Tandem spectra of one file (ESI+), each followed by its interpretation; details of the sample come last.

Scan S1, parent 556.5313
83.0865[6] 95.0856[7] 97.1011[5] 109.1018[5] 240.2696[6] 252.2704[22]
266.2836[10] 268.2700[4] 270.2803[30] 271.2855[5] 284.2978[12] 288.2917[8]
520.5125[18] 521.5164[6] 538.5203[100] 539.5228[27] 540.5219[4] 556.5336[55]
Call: C34H70NO4+; most likely C34H69NO4 as [M+H]+. No structure assigned. Likely class: Sphingolipids. (p = 0.98). RT = 8.3 min.
Assigned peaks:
556.5336 precursor
538.5203 C34H68NO3+ (loss of H2O)
520.5125 C34H66NO2+ (loss of 2 H2O)
288.2917 C17H38NO2+
284.2978 C18H38NO+
270.2803 C17H36NO+
266.2836 C18H36N+
252.2704 C17H34N+
240.2696 C16H34N+
109.1018 C8H13+
97.1011 C7H13+
95.0856 C7H11+
83.0865 C6H11+

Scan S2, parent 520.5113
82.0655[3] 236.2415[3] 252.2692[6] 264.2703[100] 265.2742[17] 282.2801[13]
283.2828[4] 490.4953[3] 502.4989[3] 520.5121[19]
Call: Composition C34H66NO2+; not identified further. Likely class: Sphingolipids. (p = 1.00). RT = 9.0 min.
Assigned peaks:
520.5121 precursor
282.2801 C18H36NO+
264.2703 C18H34N+
252.2692 C17H34N+

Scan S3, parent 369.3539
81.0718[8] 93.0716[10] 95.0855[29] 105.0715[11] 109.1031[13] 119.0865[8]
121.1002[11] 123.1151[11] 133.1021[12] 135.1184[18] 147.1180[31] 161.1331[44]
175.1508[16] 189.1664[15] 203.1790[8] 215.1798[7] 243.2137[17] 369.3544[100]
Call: Composition C27H45+; not identified further. Likely class: Steroids and steroid derivatives. (p = 1.00). RT = 9.2 min.
Assigned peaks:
369.3544 precursor
215.1798 C16H23+
203.1790 C15H23+
161.1331 C12H17+
147.1180 C11H15+
135.1184 C10H15+
133.1021 C10H13+
119.0865 C9H11+
105.0715 C8H9+
95.0855 C7H11+

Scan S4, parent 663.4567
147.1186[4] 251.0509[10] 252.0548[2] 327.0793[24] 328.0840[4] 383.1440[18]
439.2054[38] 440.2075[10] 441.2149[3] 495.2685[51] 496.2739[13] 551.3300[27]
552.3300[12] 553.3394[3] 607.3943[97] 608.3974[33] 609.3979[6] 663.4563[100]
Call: Putatively Tris(2,4-di-tert-butylphenyl)phosphate (C42H63O4P, [M+H]+): CC(C)(C)c1ccc(OP(=O)(Oc2ccc(C(C)(C)C)cc2C(C)(C)C)Oc2ccc(C(C)(C)C)cc2C(C)(C)C)c(C(C)(C)C)c1. (Organic acids and derivatives / Organic phosphoric acids and derivatives). RT = 9.4 min.
Assigned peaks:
663.4563 precursor
607.3943 C38H56O4P+ (loss of C4H8)
551.3300 C34H48O4P+
495.2685 C30H40O4P+
439.2054 C26H32O4P+
383.1440 C22H24O4P+

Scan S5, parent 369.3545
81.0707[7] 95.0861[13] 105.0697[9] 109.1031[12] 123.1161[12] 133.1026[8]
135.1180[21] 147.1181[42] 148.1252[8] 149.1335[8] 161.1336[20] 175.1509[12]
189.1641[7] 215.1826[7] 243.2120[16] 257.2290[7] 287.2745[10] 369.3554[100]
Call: Composition C27H45+; not identified further. Likely class: Steroids and steroid derivatives. (p = 1.00). RT = 9.2 min.
Assigned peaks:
369.3554 precursor
287.2745 C21H35+ (loss of C6H10)
257.2290 C19H29+
243.2120 C18H27+
189.1641 C14H21+
161.1336 C12H17+
149.1335 C11H17+
148.1252 C11H16+•
147.1181 C11H15+
135.1180 C10H15+
133.1026 C10H13+
123.1161 C9H15+
105.0697 C8H9+
95.0861 C7H11+
81.0707 C6H9+

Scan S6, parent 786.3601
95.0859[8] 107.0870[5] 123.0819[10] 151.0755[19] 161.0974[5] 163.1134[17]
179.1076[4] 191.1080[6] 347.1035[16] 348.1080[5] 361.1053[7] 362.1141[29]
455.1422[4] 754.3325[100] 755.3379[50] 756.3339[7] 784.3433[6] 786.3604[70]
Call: C43H51N3O11, [M+H]+: Rifaximin or an isomer (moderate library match). C1=C(C)C(=O)Nc2c(O)c3c(O)c(C)c4c(c3c3nc5cc(C)ccn5c23)C(=O)C(C)(OC=CC(OC)C(C)C(OC(C)=O)C(C)C(O)C(C)C(O)C(C)C=C1)O4. Class: Macrolactams. RT = 11.5 min.
Assigned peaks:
786.3604 precursor
754.3325 C42H48N3O10+ (loss of CH4O)
362.1141 C20H16N3O4+
347.1035 C20H15N2O4+
191.1080 C12H15O2+
179.1076 C11H15O2+
163.1134 C11H15O+
161.0974 C11H13O+
151.0755 C9H11O2+
123.0819 C8H11O+
107.0870 C8H11+
95.0859 C7H11+

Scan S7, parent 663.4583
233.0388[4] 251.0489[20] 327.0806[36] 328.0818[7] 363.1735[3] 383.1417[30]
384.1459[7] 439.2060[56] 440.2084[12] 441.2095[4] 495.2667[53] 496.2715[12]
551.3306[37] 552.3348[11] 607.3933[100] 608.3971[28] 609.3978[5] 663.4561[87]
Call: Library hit: Tris(2,4-di-tert-butylphenyl)phosphate; C42H63O4P; [M+H]+; CC(C)(C)c1ccc(OP(=O)(Oc2ccc(C(C)(C)C)cc2C(C)(C)C)Oc2ccc(C(C)(C)C)cc2C(C)(C)C)c(C(C)(C)C)c1. Compound class: Organic phosphoric acids and derivatives. RT = 9.4 min.
Assigned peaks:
663.4561 precursor
607.3933 C38H56O4P+ (loss of C4H8)
551.3306 C34H48O4P+
495.2667 C30H40O4P+
439.2060 C26H32O4P+
383.1417 C22H24O4P+

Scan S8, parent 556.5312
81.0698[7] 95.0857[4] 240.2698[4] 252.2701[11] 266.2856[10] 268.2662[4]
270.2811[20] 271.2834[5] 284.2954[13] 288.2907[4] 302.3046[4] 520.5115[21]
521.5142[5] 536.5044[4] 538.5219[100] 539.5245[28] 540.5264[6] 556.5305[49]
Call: C34H70NO4+; most likely C34H69NO4 as [M+H]+. No structure assigned. Likely class: Sphingolipids. (p = 0.97). RT = 8.4 min.
Assigned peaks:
556.5305 precursor
538.5219 C34H68NO3+ (loss of H2O)
520.5115 C34H66NO2+ (loss of 2 H2O)
302.3046 C18H40NO2+
288.2907 C17H38NO2+
284.2954 C18H38NO+
270.2811 C17H36NO+
268.2662 C17H34NO+
266.2856 C18H36N+
252.2701 C17H34N+
81.0698 C6H9+

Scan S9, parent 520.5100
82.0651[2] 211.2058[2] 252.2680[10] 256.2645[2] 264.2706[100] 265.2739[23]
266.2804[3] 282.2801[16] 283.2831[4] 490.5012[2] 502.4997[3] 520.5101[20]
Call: Composition C34H66NO2+; not identified further. Likely class: Sphingolipids. (p = 1.00). RT = 9.0 min.
Assigned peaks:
520.5101 precursor
282.2801 C18H36NO+
264.2706 C18H34N+
252.2680 C17H34N+

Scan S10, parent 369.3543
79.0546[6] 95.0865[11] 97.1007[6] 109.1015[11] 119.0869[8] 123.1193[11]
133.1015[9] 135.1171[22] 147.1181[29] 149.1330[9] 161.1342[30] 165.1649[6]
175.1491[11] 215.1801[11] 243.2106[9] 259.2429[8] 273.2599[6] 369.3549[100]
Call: Composition C27H45+; not identified further. Likely class: Steroids and steroid derivatives. (p = 1.00). RT = 9.2 min.
Assigned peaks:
369.3549 precursor
273.2599 C20H33+ (loss of C7H12)
259.2429 C19H31+
243.2106 C18H27+
215.1801 C16H23+
175.1491 C13H19+
165.1649 C12H21+
161.1342 C12H17+
149.1330 C11H17+
147.1181 C11H15+
135.1171 C10H15+
133.1015 C10H13+
119.0869 C9H11+
109.1015 C8H13+
97.1007 C7H13+
95.0865 C7H11+
79.0546 C6H7+

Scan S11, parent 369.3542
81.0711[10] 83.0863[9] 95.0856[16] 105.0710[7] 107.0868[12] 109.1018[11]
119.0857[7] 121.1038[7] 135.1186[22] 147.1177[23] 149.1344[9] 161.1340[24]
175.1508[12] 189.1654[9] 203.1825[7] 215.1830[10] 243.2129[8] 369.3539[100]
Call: Composition C27H45+; not identified further. Likely class: Steroids and steroid derivatives. (p = 1.00). RT = 9.2 min.
Assigned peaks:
369.3539 precursor
243.2129 C18H27+
189.1654 C14H21+
161.1340 C12H17+
149.1344 C11H17+
147.1177 C11H15+
135.1186 C10H15+
119.0857 C9H11+
109.1018 C8H13+
107.0868 C8H11+
105.0710 C8H9+
95.0856 C7H11+
83.0863 C6H11+
81.0711 C6H9+

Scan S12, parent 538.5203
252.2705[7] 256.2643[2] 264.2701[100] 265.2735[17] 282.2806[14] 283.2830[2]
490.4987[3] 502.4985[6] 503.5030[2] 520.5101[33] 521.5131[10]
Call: [M+H]+ of Cer 18:1;O2/16:0, C34H67NO3 (rule-based lipid annotation). RT = 9.0 min.
Assigned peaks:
520.5101 C34H66NO2+ (loss of H2O)
502.4985 C34H64NO+ (loss of 2 H2O)
282.2806 C18H36NO+
264.2701 C18H34N+
252.2705 C17H34N+

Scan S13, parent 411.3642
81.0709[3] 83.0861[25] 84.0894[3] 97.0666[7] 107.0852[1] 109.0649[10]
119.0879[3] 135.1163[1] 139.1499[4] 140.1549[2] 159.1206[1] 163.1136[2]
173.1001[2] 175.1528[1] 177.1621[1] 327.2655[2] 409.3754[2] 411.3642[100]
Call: C29H47O+; most likely C29H46O as [M+H]+. No structure assigned. Likely class: Steroids and steroid derivatives. (p = 0.93). RT = 9.0 min.
Structure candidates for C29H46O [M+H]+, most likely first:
Stigmasta-4,22-dien-3-one, CCC(C=CC(C)C1CCC2C3CCC4=CC(=O)CCC4(C)C3CCC12C)C(C)C 49%
C=C(C)C(C)(C)CCC(C)C1CCC2C3CCC4=CC(=O)CCC4(C)C3CCC12C 4%
CCC(=CCC(C)C)C(C)C1CCC2C3CCC4=CC(=O)CCC4(C)C3CCC12C 4%
something else 43%
Assigned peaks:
411.3642 precursor
163.1136 C11H15O+
139.1499 C10H19+
135.1163 C10H15+
109.0649 C7H9O+
107.0852 C8H11+
83.0861 C6H11+
81.0709 C6H9+

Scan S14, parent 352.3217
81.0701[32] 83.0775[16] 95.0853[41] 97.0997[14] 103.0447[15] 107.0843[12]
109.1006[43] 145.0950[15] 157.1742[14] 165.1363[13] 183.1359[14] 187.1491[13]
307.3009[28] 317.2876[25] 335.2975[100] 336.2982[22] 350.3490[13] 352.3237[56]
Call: Composition C22H42NO2+; not identified further. (p = 0.93). RT = 11.9 min.
Assigned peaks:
352.3237 precursor
335.2975 C22H39O2+ (loss of NH3)
317.2876 C22H37O+ (loss of H2O + NH3)
307.3009 C21H39O+ (loss of CH3NO)
187.1491 C14H19+
109.1006 C8H13+
95.0853 C7H11+
81.0701 C6H9+

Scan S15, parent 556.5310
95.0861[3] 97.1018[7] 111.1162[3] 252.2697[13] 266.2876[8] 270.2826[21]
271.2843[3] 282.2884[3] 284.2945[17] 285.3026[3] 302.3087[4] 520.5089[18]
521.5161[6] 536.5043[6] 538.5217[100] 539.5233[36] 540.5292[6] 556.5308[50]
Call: C34H70NO4+; most likely C34H69NO4 as [M+H]+. No structure assigned. Likely class: Sphingolipids. (p = 0.96). RT = 8.4 min.
Assigned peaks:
556.5308 precursor
538.5217 C34H68NO3+ (loss of H2O)
520.5089 C34H66NO2+ (loss of 2 H2O)
302.3087 C18H40NO2+
284.2945 C18H38NO+
252.2697 C17H34N+
97.1018 C7H13+

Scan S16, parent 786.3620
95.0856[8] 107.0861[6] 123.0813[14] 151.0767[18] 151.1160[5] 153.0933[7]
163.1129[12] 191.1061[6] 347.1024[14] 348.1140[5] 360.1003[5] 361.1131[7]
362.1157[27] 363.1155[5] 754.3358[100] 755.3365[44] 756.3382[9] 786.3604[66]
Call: Rifaximin, COC1C=COC2(C)Oc3c(C)c(O)c4c(O)c(c5c(nc6cc(C)ccn65)c4c3C2=O)NC(=O)C(C)=CC=CC(C)C(O)C(C)C(O)C(C)C(OC(C)=O)C1C or a close isomer (C43H51N3O11, [M+H]+). (p = 0.92). RT = 11.4 min.
Structure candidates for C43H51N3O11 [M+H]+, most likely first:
Rifaximin, COC1C=COC2(C)Oc3c(C)c(O)c4c(O)c(c5c(nc6cc(C)ccn65)c4c3C2=O)NC(=O)C(C)=CC=CC(C)C(O)C(C)C(O)C(C)C(OC(C)=O)C1C 34%
COC1C=COC2(C)Oc3c(C)c(O)c4c(c3C2=O)C(N)=C(Nc2ccccc2)C(=NC(=O)C(C)=CC=CC(C)C(O)C(C)C(O)C(C)C(OC(C)=O)C1C)C4=O 13%
CCc1ccn2c(c1)nc1c3c4c5cc(O)c3c(O)c(c12)NC(=O)C(C)=CC=CC(C)C(O)C(C)C(O)C(C)C(OC(C)=O)C(C)C(OC)C=COC(C)(O5)C4=O 5%
something else 48%
Assigned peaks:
786.3604 precursor
754.3358 C42H48N3O10+ (loss of CH4O)
363.1155 C24H15N2O2+
362.1157 C20H16N3O4+
361.1131 C15H21O10+
360.1003 C20H14N3O4+
348.1140 C23H14N3O+
347.1024 C20H15N2O4+
163.1129 C11H15O+
151.0767 C9H11O2+
123.0813 C8H11O+
107.0861 C8H11+
95.0856 C7H11+

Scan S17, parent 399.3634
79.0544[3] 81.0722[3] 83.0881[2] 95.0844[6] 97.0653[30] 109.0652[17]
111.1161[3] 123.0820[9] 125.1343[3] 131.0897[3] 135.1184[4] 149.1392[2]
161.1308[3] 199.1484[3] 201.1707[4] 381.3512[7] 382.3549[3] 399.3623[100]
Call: Composition C28H47O+; not identified further. Likely class: Steroids and steroid derivatives. (p = 0.99). RT = 9.0 min.
Structure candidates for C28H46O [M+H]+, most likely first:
CCC(C)CCCC(C)C1CCC2C3CCC4=CC(=O)CCC4(C)C3CCC12C 19%
campest-4-en-3-one, CC(C)C(C)CCC(C)C1CCC2C3CCC4=CC(=O)CCC4(C)C3CCC12C 16%
CC(C)CCCC(C)C1CCC2C3C(C)CC4=CC(=O)CCC4(C)C3CCC12C 7%
CCC(CCCC1CCC2C3CCC4=CC(=O)CCC4(C)C3CCC12C)C(C)C 6%
CCC(CCCC(C)C)C1CCC2C3CCC4=CC(=O)CCC4(C)C3CCC12C 4%
something else 48%
Assigned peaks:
399.3623 precursor
381.3512 C28H45+ (loss of H2O)
199.1484 C15H19+
135.1184 C10H15+
123.0820 C8H11O+
111.1161 C8H15+
109.0652 C7H9O+
97.0653 C6H9O+
79.0544 C6H7+

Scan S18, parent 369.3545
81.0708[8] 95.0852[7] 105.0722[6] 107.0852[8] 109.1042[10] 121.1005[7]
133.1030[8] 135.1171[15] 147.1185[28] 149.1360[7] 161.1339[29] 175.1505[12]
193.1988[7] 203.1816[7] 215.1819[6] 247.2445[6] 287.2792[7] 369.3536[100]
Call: Composition C27H45+; not identified further. Likely class: Steroids and steroid derivatives. (p = 1.00). RT = 9.1 min.
Assigned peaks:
369.3536 precursor
247.2445 C18H31+
215.1819 C16H23+
203.1816 C15H23+
161.1339 C12H17+
147.1185 C11H15+
135.1171 C10H15+
133.1030 C10H13+
121.1005 C9H13+
107.0852 C8H11+
95.0852 C7H11+
81.0708 C6H9+

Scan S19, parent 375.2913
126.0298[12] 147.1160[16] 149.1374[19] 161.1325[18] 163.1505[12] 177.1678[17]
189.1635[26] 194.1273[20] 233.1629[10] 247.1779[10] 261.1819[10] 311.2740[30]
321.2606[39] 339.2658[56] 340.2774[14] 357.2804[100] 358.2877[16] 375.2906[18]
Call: Composition C24H39O3+; not identified further. Likely class: Steroids and steroid derivatives. (p = 0.99). RT = 12.0 min.
Assigned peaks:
375.2906 precursor
358.2877 C24H38O2+•
357.2804 C24H37O2+ (loss of H2O)
340.2774 C24H36O+•
321.2606 C24H33+ (loss of 3 H2O)
311.2740 C23H35+ (loss of CH2O2 + H2O)
189.1635 C14H21+
161.1325 C12H17+

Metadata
Source: Homo sapiens
Acquired on: maXis
Run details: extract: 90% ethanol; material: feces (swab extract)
Data set: AMG 500 09202016
Tags: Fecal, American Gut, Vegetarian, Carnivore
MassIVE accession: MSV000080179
